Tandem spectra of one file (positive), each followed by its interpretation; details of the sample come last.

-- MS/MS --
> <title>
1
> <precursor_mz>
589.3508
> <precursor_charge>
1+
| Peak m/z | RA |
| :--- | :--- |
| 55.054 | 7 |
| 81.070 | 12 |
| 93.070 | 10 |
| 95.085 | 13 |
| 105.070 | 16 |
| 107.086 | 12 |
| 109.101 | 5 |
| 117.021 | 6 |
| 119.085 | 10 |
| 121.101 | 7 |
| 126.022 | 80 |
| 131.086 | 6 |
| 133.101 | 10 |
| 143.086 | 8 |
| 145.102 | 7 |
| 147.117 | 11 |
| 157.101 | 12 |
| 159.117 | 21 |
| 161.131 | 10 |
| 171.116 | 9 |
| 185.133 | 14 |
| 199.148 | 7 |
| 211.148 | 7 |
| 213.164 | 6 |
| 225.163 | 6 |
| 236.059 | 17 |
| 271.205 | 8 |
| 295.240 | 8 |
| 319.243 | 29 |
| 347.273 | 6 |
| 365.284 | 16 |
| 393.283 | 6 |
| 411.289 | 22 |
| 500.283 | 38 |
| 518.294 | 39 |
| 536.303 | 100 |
Likely formula C29H49NO8S ([M+NH4]+, ion C29H53N2O8S+). Likely class: Steroids and steroid derivatives. Retention 5.5 min.
Assigned peaks: m/z 55.054 C4H7+ | m/z 81.070 C6H9+ | m/z 93.070 C7H9+ | m/z 95.085 C7H11+ | m/z 105.070 C8H9+ | m/z 107.086 C8H11+ | m/z 109.101 C8H13+ | m/z 119.085 C9H11+ | m/z 121.101 C9H13+ | m/z 126.022 C2H8NO3S+ | m/z 131.086 C10H11+ | m/z 133.101 C10H13+ | m/z 143.086 C11H11+ | m/z 145.102 C11H13+ | m/z 147.117 C11H15+ | m/z 157.101 C12H13+ | m/z 159.117 C12H15+ | m/z 161.131 C12H17+ | m/z 171.116 C13H15+ | m/z 185.133 C14H17+ | m/z 199.148 C15H19+ | m/z 211.148 C16H19+ | m/z 213.164 C16H21+ | m/z 225.163 C17H21+ | m/z 236.059 C8H14NO5S+ | m/z 271.205 C19H27O+ | m/z 319.243 C24H31+ | m/z 500.283 C29H42NO4S+ (loss of H11NO4) | m/z 518.294 C29H44NO5S+ (loss of H9NO3) | m/z 536.303 C29H46NO6S+ (loss of 2 H2O + NH3)

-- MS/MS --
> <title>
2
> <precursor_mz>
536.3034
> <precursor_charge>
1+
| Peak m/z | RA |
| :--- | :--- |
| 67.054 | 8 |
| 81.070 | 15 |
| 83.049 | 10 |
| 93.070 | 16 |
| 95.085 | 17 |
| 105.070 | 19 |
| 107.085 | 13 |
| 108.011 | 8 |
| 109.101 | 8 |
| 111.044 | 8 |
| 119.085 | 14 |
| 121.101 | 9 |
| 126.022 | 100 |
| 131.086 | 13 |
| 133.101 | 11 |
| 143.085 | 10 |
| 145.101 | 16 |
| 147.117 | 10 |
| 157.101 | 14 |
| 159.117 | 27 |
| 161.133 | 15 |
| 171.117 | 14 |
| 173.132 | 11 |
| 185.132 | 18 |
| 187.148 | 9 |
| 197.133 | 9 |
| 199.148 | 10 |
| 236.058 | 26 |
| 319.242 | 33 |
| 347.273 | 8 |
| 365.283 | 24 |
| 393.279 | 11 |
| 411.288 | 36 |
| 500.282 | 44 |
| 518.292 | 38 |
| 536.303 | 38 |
Ion formula probably C29H46NO6S+. This ion alone may not settle the call. Retention 5.6 min.
Assigned peaks: m/z 67.054 C5H7+ | m/z 81.070 C6H9+ | m/z 83.049 C5H7O+ | m/z 93.070 C7H9+ | m/z 95.085 C7H11+ | m/z 105.070 C8H9+ | m/z 107.085 C8H11+ | m/z 108.011 C2H6NO2S+ | m/z 109.101 C8H13+ | m/z 111.044 C6H7O2+ | m/z 119.085 C9H11+ | m/z 121.101 C9H13+ | m/z 126.022 C2H8NO3S+ | m/z 131.086 C10H11+ | m/z 133.101 C10H13+ | m/z 143.085 C11H11+ | m/z 145.101 C11H13+ | m/z 147.117 C11H15+ | m/z 157.101 C12H13+ | m/z 159.117 C12H15+ | m/z 161.133 C12H17+ | m/z 171.117 C13H15+ | m/z 173.132 C13H17+ | m/z 185.132 C14H17+ | m/z 187.148 C14H19+ | m/z 197.133 C15H17+ | m/z 199.148 C15H19+ | m/z 236.058 C8H14NO5S+ | m/z 319.242 C24H31+ | m/z 347.273 C26H35+ | m/z 365.283 C26H37O+ | m/z 393.279 C27H37O2+ | m/z 411.288 C27H39O3+ | m/z 500.282 C29H42NO4S+ (loss of 2 H2O) | m/z 518.292 C29H44NO5S+ (loss of H2O) | m/z 536.303 C29H46NO6S+ (precursor)

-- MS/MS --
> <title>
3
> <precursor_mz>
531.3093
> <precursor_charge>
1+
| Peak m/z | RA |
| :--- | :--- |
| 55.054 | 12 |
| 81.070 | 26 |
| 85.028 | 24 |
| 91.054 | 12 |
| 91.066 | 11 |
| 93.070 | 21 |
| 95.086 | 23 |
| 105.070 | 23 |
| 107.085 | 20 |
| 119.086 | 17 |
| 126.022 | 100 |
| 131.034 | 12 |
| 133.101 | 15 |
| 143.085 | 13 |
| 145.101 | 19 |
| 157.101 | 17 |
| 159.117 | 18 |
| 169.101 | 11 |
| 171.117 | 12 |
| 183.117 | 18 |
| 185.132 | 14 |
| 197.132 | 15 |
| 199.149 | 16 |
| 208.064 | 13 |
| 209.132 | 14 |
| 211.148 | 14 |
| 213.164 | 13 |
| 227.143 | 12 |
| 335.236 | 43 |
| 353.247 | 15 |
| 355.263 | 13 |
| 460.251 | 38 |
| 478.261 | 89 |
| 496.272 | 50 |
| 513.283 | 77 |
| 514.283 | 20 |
Likely formula C26H43NO7S ([M+NH4]+, ion C26H47N2O7S+). Likely class: Steroids and steroid derivatives. Retention 5.6 min.
Structure candidates for C26H43NO7S [M+NH4]+, most likely first: 7-oxo-taurodeoxycholate, CC(CCC(=O)NCCS(=O)(=O)O)C1CCC2C3C(=O)CC4CC(O)CCC4(C)C3CC(O)C12C: 0.17 | CC(CCC(=O)NCCS(=O)(=O)O)C1CCC2C3C(=O)C(O)C4CC(O)CCC4(C)C3CCC12C (in silico): 0.09 | none of these: 0.74
Assigned peaks: m/z 55.054 C4H7+ | m/z 81.070 C6H9+ | m/z 85.028 C4H5O2+ | m/z 91.054 C7H7+ | m/z 93.070 C7H9+ | m/z 95.086 C7H11+ | m/z 105.070 C8H9+ | m/z 107.085 C8H11+ | m/z 119.086 C9H11+ | m/z 126.022 C2H8NO3S+ | m/z 131.034 C5H7O4+ | m/z 133.101 C10H13+ | m/z 143.085 C11H11+ | m/z 145.101 C11H13+ | m/z 157.101 C12H13+ | m/z 159.117 C12H15+ | m/z 169.101 C13H13+ | m/z 171.117 C13H15+ | m/z 183.117 C14H15+ | m/z 185.132 C14H17+ | m/z 197.132 C15H17+ | m/z 208.064 C7H14NO4S+ | m/z 211.148 C16H19+ | m/z 213.164 C16H21+ | m/z 227.143 C16H19O+ | m/z 355.263 C24H35O2+ | m/z 460.251 C26H38NO4S+ (loss of H9NO3) | m/z 478.261 C26H40NO5S+ (loss of 2 H2O + NH3) | m/z 496.272 C26H42NO6S+ (loss of H2O + NH3) | m/z 514.283 C26H44NO7S+ (loss of NH3)

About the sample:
Organism or sample type: Mus musculus
Instrument: Q Exactive
Study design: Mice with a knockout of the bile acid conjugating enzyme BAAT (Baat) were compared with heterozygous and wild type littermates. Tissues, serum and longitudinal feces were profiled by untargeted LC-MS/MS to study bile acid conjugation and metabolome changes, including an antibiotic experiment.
This injection: material: ileum; extract: 70% methanol
Title: BAAT knockout mouse metabolome
Repository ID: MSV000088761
